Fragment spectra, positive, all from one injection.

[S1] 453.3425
86.0964 (14, C5H12N+), 100.1119 (21, C6H14N+), 104.0528 (5), 110.0709 (4, C5H8N3+), 115.0865 (6, C5H11N2O+), 120.0806 (20, C8H10N+), 127.0865 (3, C6H11N2O+), 128.0701 (3, C6H10NO2+), 136.0751 (4, C8H10NO+), 139.0860 (3, C7H11N2O+), 155.0811 (3, C7H11N2O2+), 155.1176 (19, C8H15N2O+), 166.0860 (14, C9H12NO2+), 177.1017 (3, C10H13N2O+), 182.1537 (8, C11H20NO+), 195.0870 (3, C8H11N4O2+), 203.1209 (15), 209.1646 (26, C12H21N2O+), 210.1485 (22, C12H20NO2+), 223.1071 (5, C11H15N2O3+), 226.1913 (9, C12H24N3O+), 228.1597 (1, C12H22NO3+), 231.1159 (6, C18H15+), 326.2790 (4, C18H36N3O2+), 336.2278 (8, C18H30N3O3+), 354.1461 (2), 435.3321 (32, C24H43N4O3+), 453.3425 (100, precursor)
Identity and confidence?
Ion formula probably C24H45N4O4+. Confidence 0.67. RT 141 s.

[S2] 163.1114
79.0543 (2, C6H7+), 89.0600 (2), 91.0540 (2, C7H7+), 93.0697 (3, C7H9+), 103.0543 (1), 105.0697 (10, C8H9+), 107.0853 (6, C8H11+), 116.9660 (1), 117.0699 (1, C9H9+), 119.0853 (8, C9H11+), 120.0929 (1), 121.0645 (6, C8H9O+), 121.1011 (1, C9H13+), 123.0802 (18, C8H11O+), 130.0771 (2), 135.0802 (13, C9H11O+), 135.1165 (11, C10H15+), 137.0962 (1, C9H13O+), 139.9817 (4), 145.1005 (3, C11H13+), 147.0802 (6, C10H11O+), 148.0881 (2), 161.0960 (1), 163.1113 (100, precursor)
Best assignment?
Ion formula C11H15O+; adduct and structure open. Confidence 1.00. RT 141 s.

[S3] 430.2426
81.0698 (7, C6H9+), 84.0807 (6, C5H10N+), 99.0438 (6, C5H7O2+), 102.0911 (8, C5H12NO+), 115.0387 (11, C5H7O3+), 123.1164 (24, C9H15+), 159.0648 (27, C7H11O4+), 176.0912 (4, C7H14NO4+), 216.1226 (100, C10H18NO4+), 242.1381 (4, C12H20NO4+), 430.2424 (31, precursor)
Which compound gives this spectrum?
Ion formula C21H36NO8+; adduct and structure open. Class: Carboxylic acids and derivatives. Confidence 0.99. RT 146 s.

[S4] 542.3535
86.0963 (15, C5H12N+), 120.0803 (2), 153.1019 (5, C8H13N2O+), 155.0814 (2), 171.1125 (4), 181.0968 (5, C9H13N2O2+), 185.1644 (19, C10H21N2O+), 199.1071 (6, C9H15N2O3+), 213.1593 (18, C11H21N2O2+), 215.1390 (4, C10H19N2O3+), 216.1228 (3), 217.1261 (2), 229.1543 (100, C11H21N2O3+), 312.1910 (5, C15H26N3O4+), 314.2055 (6, C15H28N3O4+), 330.2018 (14, C15H28N3O5+), 524.3435 (7, C26H46N5O6+)
Best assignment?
C26H48N5O7+; most likely C26H47N5O7 as [M+H]+. No structure assigned. Confidence 0.99. RT 144 s.

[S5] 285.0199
92.0492 (4, C6H6N+ from *c1ccc(N)cc1), 108.0441 (35, C6H6NO+), 110.0598 (2, C6H8NO+), 130.0164 (3, C4H5ClN3+ from *Nc1ccc(Cl)nn1), 156.0110 (100, C6H6NO2S+ from *S(=O)(=O)c1ccc(N)cc1), 285.0199 (18, precursor)
Identity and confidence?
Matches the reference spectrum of Sulfachloropyridazine. Formula C10H9ClN4O2S, ion [M+H]+, structure Nc1ccc(S(=O)(=O)Nc2ccc(Cl)nn2)cc1. RT 142 s.

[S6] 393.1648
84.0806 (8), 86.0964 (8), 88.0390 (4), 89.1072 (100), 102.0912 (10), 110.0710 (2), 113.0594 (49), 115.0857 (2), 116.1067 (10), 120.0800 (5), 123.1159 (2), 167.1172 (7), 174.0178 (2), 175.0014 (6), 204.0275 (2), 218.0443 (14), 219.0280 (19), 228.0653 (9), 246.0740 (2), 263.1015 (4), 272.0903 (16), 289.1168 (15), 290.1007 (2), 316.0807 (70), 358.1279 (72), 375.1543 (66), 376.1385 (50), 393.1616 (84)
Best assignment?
Unknown. RT 144 s.

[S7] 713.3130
81.0698 (8, C6H9+), 84.0807 (23, C5H10N+), 99.0438 (6, C5H7O2+), 102.0910 (9, C5H12NO+), 115.0386 (9, C5H7O3+), 123.1164 (24, C9H15+), 136.0753 (50, C8H10NO+), 159.0648 (29, C7H11O4+), 166.1586 (6, C11H20N+), 182.0807 (4), 193.0967 (2), 197.1278 (2), 202.1067 (6, C9H16NO4+), 205.0966 (3), 216.1226 (100, C10H18NO4+), 221.0914 (2), 223.1072 (8, C11H15N2O3+), 225.1227 (2), 239.1020 (3), 242.1379 (5, C12H20NO4+), 285.1798 (4, C14H25N2O4+), 298.2000 (21, C16H28NO4+), 312.1543 (2), 429.2118 (3), 457.2072 (2), 499.3000 (8)
Identity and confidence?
C34H45N6O11+; most likely C34H44N6O11 as [M+H]+. No structure assigned. Confidence 0.90. RT 146 s.
Structure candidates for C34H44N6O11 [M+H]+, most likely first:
CC(C)CC(NC(=O)C1CCC(=O)N1)C(=O)NC(CO)C(=O)NC(Cc1ccc(O)cc1)C(=O)NCC(=O)NC(Cc1ccc(O)cc1)C(=O)O (in silico): 14%
CCC(C)C(NC(=O)C1CCC(=O)N1)C(=O)NC(CO)C(=O)NC(Cc1ccc(O)cc1)C(=O)NCC(=O)NC(Cc1ccc(O)cc1)C(=O)O (in silico): 4%
other: 82%

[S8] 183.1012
81.0700 (4), 90.9476 (7), 91.0539 (3), 93.0697 (4, C7H9+), 95.0854 (32, C7H11+), 97.0648 (3), 99.0439 (30, C5H7O2+), 105.0696 (7, C8H9+), 107.0852 (2), 109.1010 (57, C8H13+), 113.9635 (39), 119.0853 (15, C9H11+), 123.0801 (8, C8H11O+), 130.9665 (2), 131.9740 (20), 137.0958 (100, C9H13O+), 141.9584 (10), 147.0801 (4, C10H11O+), 148.9764 (3), 155.1064 (16, C9H15O2+), 159.9690 (14), 165.0907 (61, C10H13O2+), 183.1022 (27, precursor)
Which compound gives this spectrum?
Ion formula C10H15O3+; adduct and structure open. Confidence 1.00. RT 141 s.

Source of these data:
Organism: Homo sapiens
Acquired on: Q Exactive
Preparation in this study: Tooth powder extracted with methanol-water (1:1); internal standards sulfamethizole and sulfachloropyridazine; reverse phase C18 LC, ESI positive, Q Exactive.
Study design: Extracts of about 1000 human tooth powders were profiled by LC-MS/MS. Most teeth were sorted by colour scale, and some were stained with coffee, tea, wine or tobacco extract and compared with stain controls.
Run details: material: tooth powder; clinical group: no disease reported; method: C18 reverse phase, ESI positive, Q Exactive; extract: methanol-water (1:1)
Study: phase2 1000 teeth
MassIVE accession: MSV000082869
